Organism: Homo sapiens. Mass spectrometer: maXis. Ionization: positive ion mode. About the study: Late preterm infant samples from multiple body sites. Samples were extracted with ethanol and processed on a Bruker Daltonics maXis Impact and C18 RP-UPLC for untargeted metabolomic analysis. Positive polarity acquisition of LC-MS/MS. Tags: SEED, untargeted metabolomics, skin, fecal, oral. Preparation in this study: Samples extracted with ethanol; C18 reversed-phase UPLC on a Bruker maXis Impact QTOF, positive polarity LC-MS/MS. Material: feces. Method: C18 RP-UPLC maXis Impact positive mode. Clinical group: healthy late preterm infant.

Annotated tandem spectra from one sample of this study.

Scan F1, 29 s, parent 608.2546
{"msms": {"282.134": [100, "C14H20NO5+"],"590.245": [53, "C26H40NO14+ (H2O lost)"],"444.188": [31, "C20H30NO10+ (C6H12O5 lost)"],"283.136": 20,"445.189": 13,"591.249": 12,"608.249": [10, "precursor"],"121.065": [9, "C8H9O+"],"264.124": [8, "C14H18NO4+"],"216.102": [7, "C13H14NO2+"]}}
Assignment: Ion C26H42NO15+, likely [M+H]+ of C26H41NO15; structure open. Confidence 0.97.

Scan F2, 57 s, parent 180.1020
{"msms": {"105.071": [100, "C8H9+ (C2H5NO2 lost)"],"103.056": [28, "C8H7+ (C2H7NO2 lost)"],"79.056": [12, "C6H7+ (C4H7NO2 lost)"],"105.045": 8,"77.040": [7, "C6H5+ (C4H9NO2 lost)"],"95.050": [6, "C6H7O+ (C4H7NO lost)"],"106.073": 4,"136.076": [4, "C8H10NO+ (C2H4O lost)"]}}
Assignment: The ion is C10H14NO2+. Confidence 1.00.

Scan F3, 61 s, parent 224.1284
{"msms": {"121.065": [100, "C8H9O+ (C4H9NO2 lost)"],"105.044": 28,"103.055": [27, "C8H7+ (C4H11NO3 lost)"],"93.071": [21, "C7H9+ (C5H9NO3 lost)"],"91.056": [14, "C7H7+ (C5H11NO3 lost)"],"95.051": [12, "C6H7O+ (C6H11NO2 lost)"],"179.118": 8,"197.018": 6,"105.071": [5, "C8H9+ (C4H9NO3 lost)"]}}
Assignment: The ion is C12H18NO3+. Confidence 1.00.

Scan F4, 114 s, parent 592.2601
{"msms": {"266.139": [100, "C14H20NO4+"],"428.191": [26, "C20H30NO9+ (C6H12O5 lost)"],"574.250": [24, "C26H40NO13+ (H2O lost)"],"267.143": 19,"337.105": 15,"282.084": [12, "C9H16NO9+"],"134.096": [9, "C9H12N+"],"575.260": 8,"129.054": [8, "C6H9O3+"],"429.197": 8}}
Assignment: Ion C26H42NO14+, likely [M+H]+ of C26H41NO14; structure open. Confidence 0.96.

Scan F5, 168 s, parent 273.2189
{"msms": {"86.098": [100, "C5H12N+ (C9H17NO3 lost)"],"237.197": [24, "C14H25N2O+ (2 H2O lost)"],"273.217": [21, "precursor"],"170.119": [17, "C9H16NO2+ (C5H13NO lost)"],"226.183": [16, "C13H24NO2+ (CH5NO lost)"],"124.113": [15, "C8H14N+ (C6H15NO3 lost)"],"97.102": [15, "C7H13+ (C7H16N2O3 lost)"],"152.107": 14,"125.098": [14, "C8H13O+ (C6H16N2O2 lost)"],"83.087": [12, "C6H11+ (C8H18N2O3 lost)"]}}
Assignment: Ion C14H29N2O3+, likely [M+H]+ of C14H28N2O3; structure open. Confidence 0.94.
Structure candidates for C14H28N2O3 [M+H]+, most likely first: NCCCCCNC(=O)CCCCCCCC(=O)O (in silico): 0.20 | other: 0.80

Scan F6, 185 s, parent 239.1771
{"msms": {"221.167": [100, "C13H21N2O+ (H2O lost)"],"239.177": [35, "precursor"],"193.172": [24, "C12H21N2+ (CH2O2 lost)"],"110.085": 22,"123.092": [11, "C7H11N2+ (C6H12O2 lost)"],"222.168": 11,"109.077": [7, "C6H9N2+ (C7H14O2 lost)"]}}
Assignment: Ion C13H23N2O2+, likely [M+H]+ of C13H22N2O2; structure open. Confidence 0.96.

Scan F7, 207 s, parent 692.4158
{"msms": {"133.088": [100, "C6H13O3+"],"89.062": 60,"177.115": 53,"675.388": [45, "C30H59O16+ (NH3 lost)"],"155.072": [31, "C8H11O3+"],"692.417": 24,"87.046": 22,"676.388": 20,"99.046": [18, "C5H7O2+"],"111.046": [17, "C6H7O2+"]}}
Assignment: The ion is C30H62NO16+. Confidence 0.95.

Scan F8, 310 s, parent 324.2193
{"msms": {"208.135": [100, "C12H18NO2+ (C6H12O2 lost)"],"180.103": [42, "C10H14NO2+ (C8H16O2 lost)"],"306.208": [21, "C18H28NO3+ (H2O lost)"],"154.125": [19, "C9H16NO+ (C9H14O3 lost)"],"194.119": [18, "C11H16NO2+ (C7H14O2 lost)"],"209.139": 12,"138.056": [9, "C7H8NO2+ (C11H22O2 lost)"],"278.214": [9, "C17H28NO2+ (CH2O2 lost)"],"135.081": [5, "C9H11O+ (C9H19NO3 lost)"],"307.213": 5}}
Assignment: Ion C18H30NO4+, likely [M+H]+ of C18H29NO4; structure open. Confidence 0.88.

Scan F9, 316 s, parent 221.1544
{"msms": {"105.071": [100, "C8H9+ (C6H12O2 lost)"],"106.074": 15,"103.056": [13, "C8H7+ (C6H14O2 lost)"],"149.023": 10,"79.057": 9,"105.049": 9,"81.072": [7, "C6H9+ (C8H12O2 lost)"],"121.030": [5, "C7H5O2+ (C7H16 lost)"],"77.041": 5,"95.087": 4}}
Assignment: Ion C14H21O2+, likely [M+H]+ of C14H20O2; structure open. Confidence 0.93.
Structure candidates for C14H20O2 [M+H]+, most likely first: 2-Phenylethyl hexanoate, CCCCCC(=O)OCCc1ccccc1: 0.37 | other: 0.63

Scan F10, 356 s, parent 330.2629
{"msms": {"149.060": [100, "C9H9O2+ (C9H27NO2 lost)"],"247.083": 49,"95.086": [40, "C7H11+"],"93.070": [40, "C7H9+"],"121.100": [30, "C9H13+"],"229.074": 28,"105.033": [27, "C7H5O+"],"107.086": [26, "C8H11+"],"133.101": [26, "C10H13+ (C8H23NO4 lost)"],"147.116": [25, "C11H15+ (C7H21NO4 lost)"]}}
Assignment: The ion is C18H36NO4+. Confidence 0.91.
